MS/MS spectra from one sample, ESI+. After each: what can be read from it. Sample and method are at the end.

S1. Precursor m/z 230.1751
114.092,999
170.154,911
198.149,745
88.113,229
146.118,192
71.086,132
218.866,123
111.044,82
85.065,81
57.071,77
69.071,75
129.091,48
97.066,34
Ion C12H24NO3+, likely [M+H]+ of C12H23NO3; structure open. Estimated probability 0.97. Elutes at 6.4 min.
Ranked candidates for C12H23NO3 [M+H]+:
0.11 6-(hexanoylamino)hexanoic acid, CCCCCC(=O)NCCCCCC(=O)O
0.07 methyl 6-(pentanoylamino)hexanoate, CCCCC(=O)NCCCCCC(=O)OC
0.82 something else

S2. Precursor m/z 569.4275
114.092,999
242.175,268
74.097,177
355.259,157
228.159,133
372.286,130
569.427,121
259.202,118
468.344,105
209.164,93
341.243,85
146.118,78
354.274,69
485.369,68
Ion C30H57N4O6+, likely [M+H]+ of C30H56N4O6; structure open. Likely class: Fatty Acyls. Estimated probability 0.99. Elutes at 6.4 min.
Ranked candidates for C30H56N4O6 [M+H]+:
0.14 CCCCC(=O)NCCCCCC(=O)NCCCCCC(=O)NCCCCCC(=O)NCCCCCC(=O)OC (in silico)
0.86 something else

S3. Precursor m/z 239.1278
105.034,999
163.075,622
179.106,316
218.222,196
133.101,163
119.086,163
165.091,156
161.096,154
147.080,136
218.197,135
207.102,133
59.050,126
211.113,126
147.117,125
Ion C13H19O4+, likely [M+H]+ of C13H18O4; structure open. Likely class: Benzene and substituted derivatives. Estimated probability 0.94. Elutes at 6.6 min.

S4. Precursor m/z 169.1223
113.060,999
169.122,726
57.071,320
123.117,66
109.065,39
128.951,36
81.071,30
Ion C10H17O2+, likely [M+H]+ of C10H16O2; structure open. Estimated probability 0.99. Elutes at 6.6 min.

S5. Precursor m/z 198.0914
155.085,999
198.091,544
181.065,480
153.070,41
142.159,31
Composition C13H12NO+; not identified further. Likely class: Benzene and substituted derivatives. Estimated probability 1.00. Elutes at 6.6 min.

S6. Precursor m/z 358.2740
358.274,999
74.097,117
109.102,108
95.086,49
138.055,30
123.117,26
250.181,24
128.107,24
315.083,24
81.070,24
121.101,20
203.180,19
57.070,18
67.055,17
Composition C23H36NO2+; not identified further. Estimated probability 0.99. Elutes at 6.6 min.

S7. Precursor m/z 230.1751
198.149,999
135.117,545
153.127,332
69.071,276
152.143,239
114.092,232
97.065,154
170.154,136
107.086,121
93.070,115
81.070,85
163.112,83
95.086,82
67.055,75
Ion C12H24NO3+, likely [M+H]+ of C12H23NO3; structure open. Likely class: Fatty Acyls. Estimated probability 0.98. Elutes at 6.7 min.

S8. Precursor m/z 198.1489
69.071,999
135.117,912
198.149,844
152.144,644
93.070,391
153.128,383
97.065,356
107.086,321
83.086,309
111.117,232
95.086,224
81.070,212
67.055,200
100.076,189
Composition C11H20NO2+; not identified further. Estimated probability 1.00. Possibly an in-source product of S7. Elutes at 6.8 min.

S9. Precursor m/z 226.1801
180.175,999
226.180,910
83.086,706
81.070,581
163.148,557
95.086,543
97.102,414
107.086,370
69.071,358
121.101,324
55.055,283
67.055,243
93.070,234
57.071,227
Composition C13H24NO2+; not identified further. Estimated probability 1.00. Elutes at 6.8 min.
Ranked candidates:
0.09 13-amino-13-oxotridecanoic acid, NC(=O)CCCCCCCCCCCC(=O)O as [M+H-H2O]+ (in silico)
0.03 azacyclotetradecane-2,14-dione, O=C1CCCCCCCCCCCC(=O)N1 as [M+H]+
0.03 12-(methylamino)-12-oxododecanoic acid, CNC(=O)CCCCCCCCCCC(=O)O as [M+H-H2O]+
0.85 something else

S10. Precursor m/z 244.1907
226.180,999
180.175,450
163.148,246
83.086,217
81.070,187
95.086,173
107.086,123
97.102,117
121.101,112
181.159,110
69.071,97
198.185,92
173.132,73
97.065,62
Ion C13H26NO3+, likely [M+H]+ of C13H25NO3; structure open. Likely class: Fatty Acyls. Estimated probability 0.98. Elutes at 6.8 min.
Ranked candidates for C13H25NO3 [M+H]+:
0.21 13-amino-13-oxotridecanoic acid, NC(=O)CCCCCCCCCCCC(=O)O (in silico)
0.79 something else

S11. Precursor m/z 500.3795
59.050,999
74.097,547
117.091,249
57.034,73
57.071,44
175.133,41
Composition C24H54NO9+; not identified further. Likely class: Organooxygen compounds. Estimated probability 0.97. Elutes at 6.9 min.

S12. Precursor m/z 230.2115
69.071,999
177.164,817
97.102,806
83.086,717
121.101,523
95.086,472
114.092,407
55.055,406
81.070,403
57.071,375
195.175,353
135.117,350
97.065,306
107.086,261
Composition C13H28NO2+; not identified further. Likely class: Fatty Acyls. Estimated probability 0.99. Elutes at 6.9 min.

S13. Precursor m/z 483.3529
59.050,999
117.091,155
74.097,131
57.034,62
Putatively PPG (8) (C24H50O9, [M+H]+): CC(O)COC(C)COC(C)COC(C)COC(C)COC(C)COC(C)COC(C)CO. Class: Organic oxygen compounds / Organooxygen compounds. Elutes at 7.0 min.

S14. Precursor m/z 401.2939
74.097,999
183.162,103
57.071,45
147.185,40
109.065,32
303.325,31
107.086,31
Unknown. Elutes at 7.0 min.

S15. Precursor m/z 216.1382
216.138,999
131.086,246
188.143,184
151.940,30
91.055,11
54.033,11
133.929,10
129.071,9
Composition C14H18NO+; not identified further. Estimated probability 0.97. Elutes at 7.0 min.

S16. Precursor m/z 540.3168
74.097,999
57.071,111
Composition C28H46NO9+; not identified further. This ion alone may not settle the call. Estimated probability 0.92. Elutes at 7.1 min.

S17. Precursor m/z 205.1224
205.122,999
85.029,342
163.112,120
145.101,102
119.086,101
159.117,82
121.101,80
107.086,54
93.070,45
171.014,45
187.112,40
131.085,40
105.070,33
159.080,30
Composition C13H17O2+; not identified further. Estimated probability 1.00. Elutes at 7.1 min.

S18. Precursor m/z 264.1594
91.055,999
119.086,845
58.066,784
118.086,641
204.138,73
Ion C15H22NO3+, likely [M+H]+ of C15H21NO3; structure open. Estimated probability 0.97. Elutes at 7.1 min.
Ranked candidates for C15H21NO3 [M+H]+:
0.10 methyl 2-[(2-methyl-3-phenylpropanoyl)amino]butanoate, CCC(NC(=O)C(C)Cc1ccccc1)C(=O)OC
0.90 something else

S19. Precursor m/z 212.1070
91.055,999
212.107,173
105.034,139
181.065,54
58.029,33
Composition C14H14NO+; not identified further. Likely class: Benzene and substituted derivatives. Estimated probability 1.00. Elutes at 7.1 min.

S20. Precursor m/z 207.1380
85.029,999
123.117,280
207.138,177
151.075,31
Composition C13H19O2+; not identified further. Estimated probability 1.00. Elutes at 7.2 min.
Ranked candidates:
0.07 CC(O)=CC(=O)C1=C(C)C=CCC1(C)C as [M+H]+ (in silico)
0.03 CC(=O)CC(=O)C1=C(C)CC(O)CC1(C)C as [M+H-H2O]+
0.90 something else

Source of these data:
Source given for the study: environmental samples
Mass spectrometer: Q Exactive
Study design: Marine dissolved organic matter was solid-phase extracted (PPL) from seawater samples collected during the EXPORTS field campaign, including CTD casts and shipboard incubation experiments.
This injection: method: LC-MS/MS positive mode, Q Exactive; material: seawater dissolved organic matter (PPL extract); setting: CTD cast seawater
Title: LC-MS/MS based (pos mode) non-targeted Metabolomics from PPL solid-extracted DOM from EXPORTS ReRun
Tags: dom, EXPORTS, Marine Metabolomics
